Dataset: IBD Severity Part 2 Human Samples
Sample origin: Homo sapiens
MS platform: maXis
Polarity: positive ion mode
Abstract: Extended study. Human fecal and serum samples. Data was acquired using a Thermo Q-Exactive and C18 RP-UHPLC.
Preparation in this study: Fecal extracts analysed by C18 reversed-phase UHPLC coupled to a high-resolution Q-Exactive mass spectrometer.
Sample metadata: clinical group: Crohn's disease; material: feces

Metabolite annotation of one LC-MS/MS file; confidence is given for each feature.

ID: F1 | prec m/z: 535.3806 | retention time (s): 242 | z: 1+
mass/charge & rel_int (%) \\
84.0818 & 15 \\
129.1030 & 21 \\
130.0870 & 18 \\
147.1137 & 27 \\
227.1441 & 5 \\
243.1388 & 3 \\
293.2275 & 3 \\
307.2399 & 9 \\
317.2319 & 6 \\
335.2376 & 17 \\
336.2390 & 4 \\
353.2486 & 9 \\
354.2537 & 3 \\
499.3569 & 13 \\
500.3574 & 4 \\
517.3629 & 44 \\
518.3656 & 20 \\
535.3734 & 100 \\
Ion C30H51N2O6+, likely [M+H]+ of C30H50N2O6; structure open. Class: Steroids and steroid derivatives.
Structure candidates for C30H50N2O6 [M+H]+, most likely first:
  CC(CCC(=O)NC(CCCCN)C(=O)O)C1CCC2C3C(=O)CC4CC(O)CCC4(C)C3CC(O)C12C (in silico) 18%
  none of these 82%
Fragment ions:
  84.0818 C5H10N+
  129.1030 C6H13N2O+
  130.0870 C6H12NO2+
  147.1137 C6H15N2O2+
  227.1441 C16H19O+
  243.1388 C16H19O2+
  307.2399 C18H31N2O2+
  317.2319 C17H33O5+
  335.2376 C17H35O6+
  517.3629 C30H49N2O5+ loss of H2O
  535.3734 C30H51N2O6+ precursor

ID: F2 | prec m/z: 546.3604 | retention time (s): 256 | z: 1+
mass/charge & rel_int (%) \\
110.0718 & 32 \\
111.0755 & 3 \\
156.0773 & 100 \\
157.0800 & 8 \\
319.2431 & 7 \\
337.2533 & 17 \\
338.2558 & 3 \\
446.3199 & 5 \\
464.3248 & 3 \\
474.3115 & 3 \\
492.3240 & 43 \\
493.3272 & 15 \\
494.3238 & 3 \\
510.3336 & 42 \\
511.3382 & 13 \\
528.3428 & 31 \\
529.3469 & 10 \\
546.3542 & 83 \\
[M+H]+ of C30H47N3O6: His-CA, CC(CCC(=O)NC(Cc1cnc[nH]1)C(=O)O)C1CCC2C3C(O)CC4CC(O)CCC4(C)C3CC(O)C12C, or an isomer much like it. Class: Steroids and steroid derivatives.
Structure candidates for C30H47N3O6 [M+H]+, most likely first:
  His-CA, CC(CCC(=O)NC(Cc1cnc[nH]1)C(=O)O)C1CCC2C3C(O)CC4CC(O)CCC4(C)C3CC(O)C12C 27%
  CC(CCC(=O)c1ncc(CC(N)C(=O)O)[nH]1)C1CCC2C3C(O)CC4CC(O)CCC4(C)C3CC(O)C12C 6%
  none of these 67%
Fragment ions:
  110.0718 C5H8N3+
  492.3240 C30H42N3O3+ loss of 3 H2O
  510.3336 C30H44N3O4+ loss of 2 H2O
  528.3428 C30H46N3O5+ loss of H2O
  546.3542 C30H48N3O6+ precursor

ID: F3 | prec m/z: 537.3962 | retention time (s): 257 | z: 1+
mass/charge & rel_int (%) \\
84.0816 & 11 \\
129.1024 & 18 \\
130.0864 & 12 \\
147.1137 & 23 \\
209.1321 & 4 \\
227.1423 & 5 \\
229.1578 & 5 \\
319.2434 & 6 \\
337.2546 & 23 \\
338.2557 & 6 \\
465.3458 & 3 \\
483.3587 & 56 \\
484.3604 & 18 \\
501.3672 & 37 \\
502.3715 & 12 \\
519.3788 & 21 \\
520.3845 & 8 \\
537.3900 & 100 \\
Ion C30H53N2O6+, likely [M+H]+ of C30H52N2O6; structure open. Class: Steroids and steroid derivatives.
Structure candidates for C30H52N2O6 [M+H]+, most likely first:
  Lys-CA, CC(CCC(=O)NC(CCCCN)C(=O)O)C1CCC2C3C(O)CC4CC(O)CCC4(C)C3CC(O)C12C 30%
  CC(CCC(=O)NC(CCCCN)C(=O)O)C1CCC2C3CC(O)C4CC(O)CCC4(C)C3CC(O)C12C (in silico) 5%
  none of these 65%
Fragment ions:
  84.0816 C5H10N+
  129.1024 C6H13N2O+
  130.0864 C6H12NO2+
  147.1137 C6H15N2O2+
  209.1321 C16H17+
  227.1423 C16H19O+
  229.1578 C16H21O+
  319.2434 C17H35O5+
  337.2546 C17H37O6+
  465.3458 C30H45N2O2+ loss of H8O4
  483.3587 C30H47N2O3+ loss of 3 H2O
  501.3672 C30H49N2O4+ loss of 2 H2O
  519.3788 C30H51N2O5+ loss of H2O
  537.3900 C30H53N2O6+ precursor

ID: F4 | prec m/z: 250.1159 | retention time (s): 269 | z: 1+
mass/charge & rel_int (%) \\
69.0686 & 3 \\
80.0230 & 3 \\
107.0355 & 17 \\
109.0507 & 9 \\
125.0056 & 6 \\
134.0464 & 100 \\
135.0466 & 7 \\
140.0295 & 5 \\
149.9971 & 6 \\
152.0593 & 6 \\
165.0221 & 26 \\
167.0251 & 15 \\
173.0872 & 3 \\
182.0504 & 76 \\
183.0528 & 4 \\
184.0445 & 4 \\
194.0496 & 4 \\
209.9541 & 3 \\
Ion C11H16N5S+, likely [M+H]+ of C11H15N5S; structure open.
Structure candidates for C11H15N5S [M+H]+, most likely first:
  N-(3-methylbut-2-enyl)-2-methylsulfanyl-7H-purin-6-amine, CSc1nc(NCC=C(C)C)c2[nH]cnc2n1 34%
  none of these 66%
Fragment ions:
  107.0355 C4H3N4+ loss of C7H13NS
  109.0507 C4H5N4+ loss of C7H11NS
  134.0464 C5H4N5+ loss of C6H12S
  165.0221 C6H5N4S+ loss of C5H11N
  182.0504 C6H8N5S+ loss of C5H8
  194.0496 C7H8N5S+ loss of C4H8

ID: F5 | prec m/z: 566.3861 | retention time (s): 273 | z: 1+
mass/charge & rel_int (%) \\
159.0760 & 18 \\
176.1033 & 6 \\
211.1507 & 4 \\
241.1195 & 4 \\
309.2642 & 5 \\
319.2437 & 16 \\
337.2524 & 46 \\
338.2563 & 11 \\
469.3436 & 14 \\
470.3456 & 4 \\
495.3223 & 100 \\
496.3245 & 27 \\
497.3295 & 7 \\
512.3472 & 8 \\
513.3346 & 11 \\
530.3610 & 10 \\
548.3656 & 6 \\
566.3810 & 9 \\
[M+H]+ of C30H51N3O7: Citrulline-CA, CC(CCC(=O)NC(CCCNC(N)=O)C(=O)O)C1CCC2C3C(O)CC4CC(O)CCC4(C)C3CC(O)C12C, or an isomer much like it. Class: Steroids and steroid derivatives.
Structure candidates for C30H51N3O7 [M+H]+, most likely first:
  Citrulline-CA, CC(CCC(=O)NC(CCCNC(N)=O)C(=O)O)C1CCC2C3C(O)CC4CC(O)CCC4(C)C3CC(O)C12C 36%
  none of these 64%
Fragment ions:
  159.0760 C6H11N2O3+
  319.2437 C17H35O5+
  469.3436 C29H45N2O3+ loss of CH7NO4
  495.3223 C30H43N2O4+ loss of H9NO3
  512.3472 C30H46N3O4+ loss of 3 H2O
  513.3346 C30H45N2O5+ loss of 2 H2O + NH3
  530.3610 C30H48N3O5+ loss of 2 H2O
  548.3656 C30H50N3O6+ loss of H2O
  566.3810 C30H52N3O7+ precursor

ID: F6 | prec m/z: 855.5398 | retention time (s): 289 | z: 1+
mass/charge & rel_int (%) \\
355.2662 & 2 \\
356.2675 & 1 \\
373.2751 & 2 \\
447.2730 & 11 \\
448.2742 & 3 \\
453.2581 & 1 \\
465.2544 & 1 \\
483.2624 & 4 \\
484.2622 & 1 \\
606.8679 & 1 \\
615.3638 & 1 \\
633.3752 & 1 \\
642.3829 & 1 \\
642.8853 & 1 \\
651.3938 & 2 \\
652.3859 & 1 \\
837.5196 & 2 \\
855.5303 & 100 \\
Ion formula C48H80KO10+; adduct and structure open. This ion alone may not settle the call.
Fragment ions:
  373.2751 C24H37O3+
  615.3638 C34H56KO7+
  633.3752 C34H58KO8+
  651.3938 C38H60KO6+
  837.5196 C48H78KO9+ loss of H2O
  855.5303 C48H80KO10+ precursor

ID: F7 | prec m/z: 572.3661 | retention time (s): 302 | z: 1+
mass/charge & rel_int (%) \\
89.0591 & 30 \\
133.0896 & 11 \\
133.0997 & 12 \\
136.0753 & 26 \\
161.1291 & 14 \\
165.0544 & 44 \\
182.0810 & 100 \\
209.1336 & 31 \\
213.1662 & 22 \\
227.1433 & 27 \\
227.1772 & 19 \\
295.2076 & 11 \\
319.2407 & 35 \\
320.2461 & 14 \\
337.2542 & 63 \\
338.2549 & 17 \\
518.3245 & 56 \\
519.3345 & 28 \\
[M+H]+ of C33H49NO7: Tyr-CA, CC(CCC(=O)NC(Cc1ccc(O)cc1)C(=O)O)C1CCC2C3C(O)CC4CC(O)CCC4(C)C3CC(O)C12C, or an isomer much like it.
Structure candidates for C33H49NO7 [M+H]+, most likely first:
  Tyr-CA, CC(CCC(=O)NC(Cc1ccc(O)cc1)C(=O)O)C1CCC2C3C(O)CC4CC(O)CCC4(C)C3CC(O)C12C 40%
  CC(CCC(=O)NC(Cc1ccc(O)cc1)C(=O)O)C1C(O)CC2C3C(O)CC4CC(O)CCC4(C)C3CCC21C (in silico) 3%
  none of these 57%
Fragment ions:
  133.0997 C10H13+
  136.0753 C8H10NO+
  165.0544 C9H9O3+
  182.0810 C9H12NO3+
  209.1336 C16H17+
  227.1433 C16H19O+
  227.1772 C17H23+
  295.2076 C14H31O6+
  319.2407 C24H31+
  518.3245 C33H44NO4+ loss of 3 H2O
  519.3345 C30H47O7+ loss of C3H3N

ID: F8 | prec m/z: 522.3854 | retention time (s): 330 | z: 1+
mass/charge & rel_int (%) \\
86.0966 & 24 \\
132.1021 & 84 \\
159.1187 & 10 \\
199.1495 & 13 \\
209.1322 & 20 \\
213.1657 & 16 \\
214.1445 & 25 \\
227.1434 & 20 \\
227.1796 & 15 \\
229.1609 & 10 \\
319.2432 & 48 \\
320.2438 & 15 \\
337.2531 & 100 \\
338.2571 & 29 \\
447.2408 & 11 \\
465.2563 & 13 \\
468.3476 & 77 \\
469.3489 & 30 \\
[M+H]+ of C30H51NO6: Leucocholic acid, CC(C)CC(NC(=O)CCC(C)C1CCC2C3C(O)CC4CC(O)CCC4(C)C3CC(O)C12C)C(=O)O, or an isomer much like it.
Fragment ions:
  86.0966 C5H12N+
  132.1021 C6H14NO2+
  209.1322 C16H17+
  214.1445 C11H20NO3+
  227.1434 C16H19O+
  227.1796 C17H23+
  319.2432 C17H35O5+
  337.2531 C17H37O6+ loss of C13H15N
  468.3476 C30H46NO3+ loss of 3 H2O
